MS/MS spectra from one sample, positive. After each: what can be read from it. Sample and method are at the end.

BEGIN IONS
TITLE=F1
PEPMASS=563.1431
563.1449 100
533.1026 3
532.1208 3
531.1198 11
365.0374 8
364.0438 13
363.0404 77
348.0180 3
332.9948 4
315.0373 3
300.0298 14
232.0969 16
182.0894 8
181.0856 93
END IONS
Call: Not annotated. Retention time: 477 s.

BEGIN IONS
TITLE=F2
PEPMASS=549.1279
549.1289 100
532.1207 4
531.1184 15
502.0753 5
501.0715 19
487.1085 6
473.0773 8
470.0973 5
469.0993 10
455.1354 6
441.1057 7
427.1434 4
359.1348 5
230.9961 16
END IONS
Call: No confident match or formula. Retention time: 478 s.

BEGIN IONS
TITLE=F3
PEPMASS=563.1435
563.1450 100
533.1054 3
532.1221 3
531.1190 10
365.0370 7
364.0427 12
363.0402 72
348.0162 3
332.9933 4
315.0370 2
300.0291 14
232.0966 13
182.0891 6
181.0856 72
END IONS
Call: No annotation. Retention time: 478 s.

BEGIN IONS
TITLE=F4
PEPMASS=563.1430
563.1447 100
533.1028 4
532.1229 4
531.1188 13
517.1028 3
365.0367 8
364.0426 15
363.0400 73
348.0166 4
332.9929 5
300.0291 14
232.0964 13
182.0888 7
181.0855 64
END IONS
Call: No confident match or formula. Retention time: 480 s.

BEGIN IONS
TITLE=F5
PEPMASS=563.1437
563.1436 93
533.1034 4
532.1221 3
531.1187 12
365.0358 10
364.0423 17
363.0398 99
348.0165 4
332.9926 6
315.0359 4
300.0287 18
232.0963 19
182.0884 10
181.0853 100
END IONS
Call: No annotation. Retention time: 491 s.

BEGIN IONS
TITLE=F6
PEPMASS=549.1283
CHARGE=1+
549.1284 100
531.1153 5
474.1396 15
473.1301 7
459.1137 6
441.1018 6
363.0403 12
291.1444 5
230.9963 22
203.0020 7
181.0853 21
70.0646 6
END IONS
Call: Level 4: C18H19F3N8O9 | [M+H]+. Retention time: 492 s.
Assigned peaks: 549.1284: precursor; 531.1153: C18H18F3N8O8+ (H2O lost); 474.1396: C16H20F2N8O7+•; 473.1301: C16H19F2N8O7+ (C2HFO2 lost); 459.1137: C18H16FN8O6+ (H4F2O3 lost); 181.0853: C10H13O3+; 70.0646: C4H8N+

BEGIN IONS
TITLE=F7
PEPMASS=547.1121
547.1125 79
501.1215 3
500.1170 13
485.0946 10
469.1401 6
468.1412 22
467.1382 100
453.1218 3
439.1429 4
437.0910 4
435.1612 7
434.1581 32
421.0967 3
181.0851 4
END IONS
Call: No annotation. Retention time: 500 s.

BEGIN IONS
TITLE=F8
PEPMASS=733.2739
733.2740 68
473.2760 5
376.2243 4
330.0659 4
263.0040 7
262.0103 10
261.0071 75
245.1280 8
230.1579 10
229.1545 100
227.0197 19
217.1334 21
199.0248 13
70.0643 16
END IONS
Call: Not annotated. Retention time: 500 s.

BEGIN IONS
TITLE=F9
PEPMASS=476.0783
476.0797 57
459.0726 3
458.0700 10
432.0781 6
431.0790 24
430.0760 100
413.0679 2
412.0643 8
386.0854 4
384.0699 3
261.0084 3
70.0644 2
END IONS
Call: Unknown. Retention time: 501 s.

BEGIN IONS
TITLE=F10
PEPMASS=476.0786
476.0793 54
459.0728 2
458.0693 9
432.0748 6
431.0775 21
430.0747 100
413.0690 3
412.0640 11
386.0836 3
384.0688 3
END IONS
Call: No annotation. Retention time: 502 s.

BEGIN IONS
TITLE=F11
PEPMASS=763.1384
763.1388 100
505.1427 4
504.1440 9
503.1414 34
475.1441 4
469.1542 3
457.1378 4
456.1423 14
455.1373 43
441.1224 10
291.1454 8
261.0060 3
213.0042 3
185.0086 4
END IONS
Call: No confident match or formula. Retention time: 522 s.

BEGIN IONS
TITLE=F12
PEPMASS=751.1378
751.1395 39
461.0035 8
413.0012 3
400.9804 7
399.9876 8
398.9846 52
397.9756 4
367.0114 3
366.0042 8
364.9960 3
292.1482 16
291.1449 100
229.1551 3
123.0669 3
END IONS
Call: Unknown. Retention time: 536 s.

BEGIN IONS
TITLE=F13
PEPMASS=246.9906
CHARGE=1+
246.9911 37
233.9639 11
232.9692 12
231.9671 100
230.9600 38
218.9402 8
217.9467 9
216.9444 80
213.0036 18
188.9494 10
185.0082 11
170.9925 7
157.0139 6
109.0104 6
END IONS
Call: Level 2: C9H10O2S3 | [M+H]+ | S(C)C1=CC(=O)C(SC)=C(SC)C1=O. Retention time: 541 s.
Assigned peaks: 246.9911: precursor; 231.9671: C8H8O2S3+•; 230.9600: C8H7O2S3+ (CH4 lost); 216.9444: C7H5O2S3+ (C2H6 lost); 213.0036: C9H9O2S2+ (H2S lost); 188.9494: C6H5OS3+ (C3H6O lost); 185.0082: C8H9OS2+ (CH2OS lost)

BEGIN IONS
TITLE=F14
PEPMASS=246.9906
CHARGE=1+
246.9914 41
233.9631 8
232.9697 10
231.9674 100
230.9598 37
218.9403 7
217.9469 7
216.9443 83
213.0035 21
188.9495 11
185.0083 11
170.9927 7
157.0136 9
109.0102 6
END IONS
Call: [M+H]+ of C9H10O2S3; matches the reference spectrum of C1(=O)C=C(SC)C(=O)C(SC)=C1SC. Retention time: 542 s.
Assigned peaks: 246.9914: precursor; 231.9674: C8H8O2S3+•; 230.9598: C8H7O2S3+ (CH4 lost); 216.9443: C7H5O2S3+ (C2H6 lost); 213.0035: C9H9O2S2+ (H2S lost); 188.9495: C6H5OS3+ (C3H6O lost); 185.0083: C8H9OS2+ (CH2OS lost)

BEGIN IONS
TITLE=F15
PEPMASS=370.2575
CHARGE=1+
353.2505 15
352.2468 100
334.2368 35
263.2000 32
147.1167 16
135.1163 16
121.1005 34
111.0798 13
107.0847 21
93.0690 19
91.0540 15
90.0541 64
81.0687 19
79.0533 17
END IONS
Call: Ion formula C20H36NO5+; adduct and structure open. Confidence 0.99. Retention time: 585 s.
Assigned peaks: 352.2468: C20H34NO4+ (H2O lost); 334.2368: C20H32NO3+ (2 H2O lost); 263.2000: C17H27O2+ (C3H9NO3 lost); 147.1167: C11H15+; 135.1163: C10H15+; 121.1005: C9H13+; 111.0798: C7H11O+; 107.0847: C8H11+; 93.0690: C7H9+; 91.0540: C7H7+; 90.0541: C3H8NO2+; 81.0687: C6H9+; 79.0533: C6H7+

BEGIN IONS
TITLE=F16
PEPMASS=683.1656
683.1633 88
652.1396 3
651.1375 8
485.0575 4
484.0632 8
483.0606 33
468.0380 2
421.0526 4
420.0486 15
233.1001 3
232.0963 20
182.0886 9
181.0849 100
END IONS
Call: No annotation. Retention time: 597 s.

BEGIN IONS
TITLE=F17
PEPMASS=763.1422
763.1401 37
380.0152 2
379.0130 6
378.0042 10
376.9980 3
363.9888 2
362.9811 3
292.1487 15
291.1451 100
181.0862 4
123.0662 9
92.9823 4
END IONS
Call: No annotation. Retention time: 607 s.

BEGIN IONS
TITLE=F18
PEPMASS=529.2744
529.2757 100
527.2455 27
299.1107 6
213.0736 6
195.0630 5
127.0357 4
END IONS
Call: Not annotated. Retention time: 612 s.

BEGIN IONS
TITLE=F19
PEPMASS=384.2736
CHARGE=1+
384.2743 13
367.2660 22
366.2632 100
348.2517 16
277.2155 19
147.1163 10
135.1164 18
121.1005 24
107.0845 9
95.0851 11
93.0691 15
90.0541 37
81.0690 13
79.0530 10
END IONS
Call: Ion C21H38NO5+, likely [M+H]+ of C21H37NO5; structure open. Confidence 0.91. Retention time: 619 s.
Assigned peaks: 384.2743: precursor; 366.2632: C21H36NO4+ (H2O lost); 348.2517: C21H34NO3+ (2 H2O lost); 277.2155: C18H29O2+ (C3H9NO3 lost); 147.1163: C11H15+; 135.1164: C10H15+; 121.1005: C9H13+; 107.0845: C8H11+; 95.0851: C7H11+; 93.0691: C7H9+; 90.0541: C3H8NO2+; 81.0690: C6H9+; 79.0530: C6H7+

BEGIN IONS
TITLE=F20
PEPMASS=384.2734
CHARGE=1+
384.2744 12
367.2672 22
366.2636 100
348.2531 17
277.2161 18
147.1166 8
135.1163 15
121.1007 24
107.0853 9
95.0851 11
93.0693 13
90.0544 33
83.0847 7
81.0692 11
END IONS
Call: Ion C21H38NO5+, likely [M+H]+ of C21H37NO5; structure open. Confidence 0.91. Retention time: 620 s.
Assigned peaks: 384.2744: precursor; 366.2636: C21H36NO4+ (H2O lost); 348.2531: C21H34NO3+ (2 H2O lost); 277.2161: C18H29O2+ (C3H9NO3 lost); 147.1166: C11H15+; 135.1163: C10H15+; 121.1007: C9H13+; 107.0853: C8H11+; 95.0851: C7H11+; 93.0693: C7H9+; 90.0544: C3H8NO2+; 83.0847: C6H11+; 81.0692: C6H9+

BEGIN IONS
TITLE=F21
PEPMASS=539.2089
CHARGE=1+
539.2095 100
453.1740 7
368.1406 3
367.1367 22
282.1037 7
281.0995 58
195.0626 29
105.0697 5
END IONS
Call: Ion formula C24H36NaO12+; adduct and structure open. Confidence 1.00. Retention time: 621 s.
Assigned peaks: 539.2095: precursor; 453.1740: C22H29O10+ (C2H7NaO2 lost); 367.1367: C18H23O8+ (C6H13NaO4 lost); 281.0995: C12H18NaO6+; 195.0626: C8H12NaO4+; 105.0697: C8H9+

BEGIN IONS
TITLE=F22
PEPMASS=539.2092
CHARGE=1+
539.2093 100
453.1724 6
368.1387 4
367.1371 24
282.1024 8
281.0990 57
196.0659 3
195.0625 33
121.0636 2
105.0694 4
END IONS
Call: Ion formula C24H36NaO12+; adduct and structure open. Confidence 1.00. Retention time: 622 s.
Assigned peaks: 539.2093: precursor; 367.1371: C18H23O8+ (C6H13NaO4 lost); 281.0990: C12H18NaO6+; 195.0625: C8H12NaO4+; 105.0694: C8H9+

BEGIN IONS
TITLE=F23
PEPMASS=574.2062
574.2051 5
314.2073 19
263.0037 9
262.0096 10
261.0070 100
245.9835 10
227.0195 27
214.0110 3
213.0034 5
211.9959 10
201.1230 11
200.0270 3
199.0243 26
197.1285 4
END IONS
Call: Unknown. Retention time: 628 s.

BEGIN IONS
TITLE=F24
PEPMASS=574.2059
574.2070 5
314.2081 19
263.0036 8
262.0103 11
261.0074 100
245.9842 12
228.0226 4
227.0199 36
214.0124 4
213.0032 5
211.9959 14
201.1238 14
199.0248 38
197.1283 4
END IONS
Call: Unknown. Retention time: 630 s.

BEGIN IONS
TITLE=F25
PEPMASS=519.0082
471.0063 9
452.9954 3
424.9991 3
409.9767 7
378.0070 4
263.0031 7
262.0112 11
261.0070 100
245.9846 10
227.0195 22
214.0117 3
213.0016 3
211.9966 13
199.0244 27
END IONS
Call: Unknown. Retention time: 631 s.

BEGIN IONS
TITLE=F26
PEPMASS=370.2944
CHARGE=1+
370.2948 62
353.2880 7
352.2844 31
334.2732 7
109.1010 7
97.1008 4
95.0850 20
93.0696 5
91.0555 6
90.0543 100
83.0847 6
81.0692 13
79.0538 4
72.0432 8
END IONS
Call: Ion formula C21H40NO4+; adduct and structure open. Confidence 1.00. Retention time: 632 s.
Assigned peaks: 370.2948: precursor; 352.2844: C21H38NO3+ (H2O lost); 334.2732: C21H36NO2+ (2 H2O lost); 109.1010: C8H13+; 97.1008: C7H13+; 95.0850: C7H11+; 93.0696: C7H9+; 90.0543: C3H8NO2+; 83.0847: C6H11+; 81.0692: C6H9+; 79.0538: C6H7+; 72.0432: C3H6NO+

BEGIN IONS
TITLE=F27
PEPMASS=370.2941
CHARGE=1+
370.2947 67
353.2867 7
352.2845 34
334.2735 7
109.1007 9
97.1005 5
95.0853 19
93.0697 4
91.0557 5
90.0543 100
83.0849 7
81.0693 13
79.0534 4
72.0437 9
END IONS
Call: Ion formula C21H40NO4+; adduct and structure open. Confidence 1.00. Retention time: 634 s.
Assigned peaks: 370.2947: precursor; 352.2845: C21H38NO3+ (H2O lost); 334.2735: C21H36NO2+ (2 H2O lost); 109.1007: C8H13+; 97.1005: C7H13+; 95.0853: C7H11+; 93.0697: C7H9+; 90.0543: C3H8NO2+; 83.0849: C6H11+; 81.0693: C6H9+; 72.0437: C3H6NO+

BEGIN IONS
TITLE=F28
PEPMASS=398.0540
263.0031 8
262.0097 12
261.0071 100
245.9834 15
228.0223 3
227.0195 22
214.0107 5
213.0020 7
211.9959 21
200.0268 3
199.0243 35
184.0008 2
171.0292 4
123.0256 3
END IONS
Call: Unknown. Retention time: 648 s.

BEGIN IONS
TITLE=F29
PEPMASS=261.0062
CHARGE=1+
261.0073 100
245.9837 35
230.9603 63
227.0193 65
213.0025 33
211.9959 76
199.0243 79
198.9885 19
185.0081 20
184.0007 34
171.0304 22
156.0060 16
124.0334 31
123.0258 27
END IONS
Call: Ion formula C10H13O2S3+; adduct and structure open. Confidence 1.00. Retention time: 650 s.
Assigned peaks: 261.0073: precursor; 245.9837: C9H10O2S3+•; 230.9603: C8H7O2S3+ (C2H6 lost); 227.0193: C10H11O2S2+ (H2S lost); 213.0025: C9H9O2S2+ (CH4S lost); 211.9959: C9H8O2S2+•; 199.0243: C9H11OS2+ (CH2OS lost); 185.0081: C8H9OS2+ (C2H4OS lost); 184.0007: C8H8OS2+•; 156.0060: C7H8S2+•; 124.0334: C7H8S+•; 123.0258: C7H7S+ (C3H6O2S2 lost)

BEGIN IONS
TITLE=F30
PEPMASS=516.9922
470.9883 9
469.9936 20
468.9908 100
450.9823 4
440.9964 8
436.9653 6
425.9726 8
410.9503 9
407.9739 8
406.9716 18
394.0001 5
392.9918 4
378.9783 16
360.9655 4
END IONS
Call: Unknown. Retention time: 655 s.

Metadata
Sample origin: Burkholderia cenocepacia
MS platform: impact II
Medium: M9 minimal medium
Extract: C18 SPE
Strain: J2315
Method: positive mode, impact II
Genotype: wild type
Project: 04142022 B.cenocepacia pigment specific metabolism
